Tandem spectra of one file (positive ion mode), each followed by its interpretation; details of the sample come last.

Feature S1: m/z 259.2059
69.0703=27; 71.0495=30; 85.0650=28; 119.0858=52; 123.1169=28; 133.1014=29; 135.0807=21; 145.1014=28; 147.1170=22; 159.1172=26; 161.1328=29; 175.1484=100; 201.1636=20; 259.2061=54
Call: The ion is C18H27O+. Class: Prenol lipids. Estimated probability 1.00. Retention 6.3 min.
Peak assignments: 259.2061 = C18H27O+ (precursor); 201.1636 = C15H21+ loss of C3H6O; 175.1484 = C13H19+ loss of C5H8O; 161.1328 = C12H17+ loss of C6H10O; 159.1172 = C12H15+; 147.1170 = C11H15+; 145.1014 = C11H13+; 135.0807 = C9H11O+; 123.1169 = C9H15+; 119.0858 = C9H11+; 85.0650 = C5H9O+; 71.0495 = C4H7O+; 69.0703 = C5H9+

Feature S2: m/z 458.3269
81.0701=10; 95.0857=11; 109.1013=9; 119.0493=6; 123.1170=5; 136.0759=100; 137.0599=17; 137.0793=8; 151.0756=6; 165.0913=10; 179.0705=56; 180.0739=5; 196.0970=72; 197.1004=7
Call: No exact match. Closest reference: FA 18:2 amide of tyrosine ([M+H]+ 444.3108), shifted by +14.0157 (+CH2). Ion C28H44NO4+, neutral C28H43NO4. Probably one more CH2 (methylated form or homolog); the site is not known. The scaffold is a hypothesis. Retention 6.3 min.
Peak assignments: 196.0970 = C10H14NO3+; 179.0705 = C10H11O3+; 137.0599 = C8H9O2+; 136.0759 = C8H10NO+; 123.1170 = C9H15+; 119.0493 = C8H7O+; 109.1013 = C8H13+; 95.0857 = C7H11+; 81.0701 = C6H9+

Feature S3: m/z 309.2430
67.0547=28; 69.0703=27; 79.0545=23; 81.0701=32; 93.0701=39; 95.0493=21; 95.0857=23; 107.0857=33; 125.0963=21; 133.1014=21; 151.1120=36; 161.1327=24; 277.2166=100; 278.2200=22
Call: The ion is C19H33O3+. Class: Fatty Acyls. Estimated probability 1.00. Retention 6.3 min.
Peak assignments: 277.2166 = C18H29O2+ loss of CH4O; 161.1327 = C12H17+; 151.1120 = C10H15O+; 125.0963 = C8H13O+; 107.0857 = C8H11+; 95.0857 = C7H11+; 95.0493 = C6H7O+; 93.0701 = C7H9+; 81.0701 = C6H9+; 79.0545 = C6H7+; 69.0703 = C5H9+; 67.0547 = C5H7+

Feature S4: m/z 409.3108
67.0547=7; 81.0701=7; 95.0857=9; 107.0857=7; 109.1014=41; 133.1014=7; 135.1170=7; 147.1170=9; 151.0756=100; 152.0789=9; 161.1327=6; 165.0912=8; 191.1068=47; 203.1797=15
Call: The ion is C28H41O2+. Estimated probability 0.99. Retention 6.3 min.
Peak assignments: 203.1797 = C15H23+; 191.1068 = C12H15O2+; 165.0912 = C10H13O2+; 161.1327 = C12H17+; 151.0756 = C9H11O2+; 147.1170 = C11H15+; 109.1014 = C8H13+; 107.0857 = C8H11+; 95.0857 = C7H11+; 81.0701 = C6H9+; 67.0547 = C5H7+

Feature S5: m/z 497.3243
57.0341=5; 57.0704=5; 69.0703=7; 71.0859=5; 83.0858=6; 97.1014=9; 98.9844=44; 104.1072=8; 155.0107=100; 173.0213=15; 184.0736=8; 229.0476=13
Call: [M+H]+ of LPG O-18:1, C24H49O8P. Estimated probability 0.94. Retention 6.3 min.
Peak assignments: 229.0476 = C6H14O7P+; 173.0213 = C3H10O6P+; 155.0107 = C3H8O5P+; 98.9844 = H4O4P+; 97.1014 = C7H13+; 83.0858 = C6H11+; 71.0859 = C5H11+; 69.0703 = C5H9+; 57.0704 = C4H9+; 57.0341 = C3H5O+

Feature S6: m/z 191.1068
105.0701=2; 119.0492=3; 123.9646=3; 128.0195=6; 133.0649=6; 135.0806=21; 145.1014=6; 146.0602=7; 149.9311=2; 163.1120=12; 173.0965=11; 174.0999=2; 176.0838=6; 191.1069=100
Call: The ion is C12H15O2+. Estimated probability 1.00. Retention 6.3 min.
Peak assignments: 191.1069 = C12H15O2+ (precursor); 176.0838 = C11H12O2+•; 173.0965 = C12H13O+ loss of H2O; 163.1120 = C11H15O+ loss of CO; 145.1014 = C11H13+ loss of CH2O2; 135.0806 = C9H11O+ loss of C3H4O; 133.0649 = C9H9O+ loss of C3H6O; 119.0492 = C8H7O+ loss of C4H8O; 105.0701 = C8H9+ loss of C4H6O2

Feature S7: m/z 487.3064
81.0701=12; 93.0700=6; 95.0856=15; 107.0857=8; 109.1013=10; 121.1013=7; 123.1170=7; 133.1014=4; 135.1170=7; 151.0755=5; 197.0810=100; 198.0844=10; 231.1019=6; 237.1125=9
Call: The ion is C29H43O6+. Class: Prenol lipids. Estimated probability 1.00. Retention 6.3 min.
Peak assignments: 237.1125 = C13H17O4+; 231.1019 = C14H15O3+; 197.0810 = C10H13O4+; 151.0755 = C9H11O2+; 123.1170 = C9H15+; 109.1013 = C8H13+; 107.0857 = C8H11+; 95.0856 = C7H11+; 93.0700 = C7H9+; 81.0701 = C6H9+

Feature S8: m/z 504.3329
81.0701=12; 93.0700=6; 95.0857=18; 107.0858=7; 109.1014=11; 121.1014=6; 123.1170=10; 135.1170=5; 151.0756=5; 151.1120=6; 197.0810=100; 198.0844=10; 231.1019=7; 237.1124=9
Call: The ion is C29H46NO6+. Estimated probability 0.92. Retention 6.3 min.
Peak assignments: 237.1124 = C13H17O4+; 231.1019 = C14H15O3+; 197.0810 = C10H13O4+; 151.1120 = C10H15O+; 151.0756 = C9H11O2+; 123.1170 = C9H15+; 109.1014 = C8H13+; 107.0858 = C8H11+; 95.0857 = C7H11+; 93.0700 = C7H9+; 81.0701 = C6H9+

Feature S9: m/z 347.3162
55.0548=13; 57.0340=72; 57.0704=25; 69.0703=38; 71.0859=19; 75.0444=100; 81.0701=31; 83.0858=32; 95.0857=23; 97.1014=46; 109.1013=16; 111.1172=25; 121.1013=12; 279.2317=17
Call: Ion C20H43O4+, likely [M+H]+ of C20H42O4; structure open. Estimated probability 0.95. Retention 6.4 min.
Structure candidates for C20H42O4 [M+H]+, most likely first: 0.05 3-(2-hydroxyheptadecoxy)propane-1,2-diol, CCCCCCCCCCCCCCCC(O)COCC(O)CO; 0.05 1-O-(2R-methoxy-hexadecyl)-glycerol, CCCCCCCCCCCCCCC(COCC(O)CO)OC; 0.90 something else
Peak assignments: 111.1172 = C8H15+; 109.1013 = C8H13+; 97.1014 = C7H13+; 95.0857 = C7H11+; 83.0858 = C6H11+; 81.0701 = C6H9+; 75.0444 = C3H7O2+; 71.0859 = C5H11+; 69.0703 = C5H9+; 57.0704 = C4H9+; 57.0340 = C3H5O+; 55.0548 = C4H7+

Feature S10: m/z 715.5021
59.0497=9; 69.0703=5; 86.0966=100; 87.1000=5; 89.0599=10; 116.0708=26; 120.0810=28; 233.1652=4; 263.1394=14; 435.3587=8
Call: Ion C40H67N4O7+, likely [M+H]+ of C40H66N4O7; structure open. Class: Polypeptides. Estimated probability 0.93. Retention 6.4 min.
Peak assignments: 435.3587 = C26H47N2O3+; 263.1394 = C14H19N2O3+; 233.1652 = C14H21N2O+; 120.0810 = C8H10N+; 116.0708 = C5H10NO2+; 86.0966 = C5H12N+; 69.0703 = C5H9+; 59.0497 = C3H7O+

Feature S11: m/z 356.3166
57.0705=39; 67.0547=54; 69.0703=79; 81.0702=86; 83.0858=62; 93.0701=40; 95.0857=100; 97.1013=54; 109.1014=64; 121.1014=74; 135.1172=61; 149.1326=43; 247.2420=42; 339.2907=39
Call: Ion C21H42NO3+, likely [M+NH4]+ of C21H38O3; structure open. Estimated probability 0.77. Retention 6.4 min.
Peak assignments: 339.2907 = C21H39O3+ loss of NH3; 247.2420 = C18H31+; 149.1326 = C11H17+; 109.1014 = C8H13+; 97.1013 = C7H13+; 95.0857 = C7H11+; 93.0701 = C7H9+; 83.0858 = C6H11+; 81.0702 = C6H9+; 69.0703 = C5H9+; 67.0547 = C5H7+; 57.0705 = C4H9+

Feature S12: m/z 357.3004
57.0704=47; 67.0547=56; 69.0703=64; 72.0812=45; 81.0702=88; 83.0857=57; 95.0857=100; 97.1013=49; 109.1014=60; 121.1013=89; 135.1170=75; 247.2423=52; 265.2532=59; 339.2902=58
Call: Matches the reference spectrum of MG 18:1: C21H40O4, ion [M+H]+. Retention 6.4 min.
Peak assignments: 339.2902 = C21H39O3+ loss of H2O; 265.2532 = C18H33O+ loss of C3H8O3; 247.2423 = C18H31+; 109.1014 = C8H13+; 97.1013 = C7H13+; 95.0857 = C7H11+; 83.0857 = C6H11+; 81.0702 = C6H9+; 69.0703 = C5H9+; 67.0547 = C5H7+; 57.0704 = C4H9+

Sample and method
Source: Mus musculus
MS platform: Q Exactive
Study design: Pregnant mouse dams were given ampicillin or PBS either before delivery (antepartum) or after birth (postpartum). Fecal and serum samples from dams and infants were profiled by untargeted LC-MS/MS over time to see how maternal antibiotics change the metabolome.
This injection: method: C18 positive mode DDA Q Exactive; material: feces
Study: Maternal Infant Mouse Antibiotics
Accession: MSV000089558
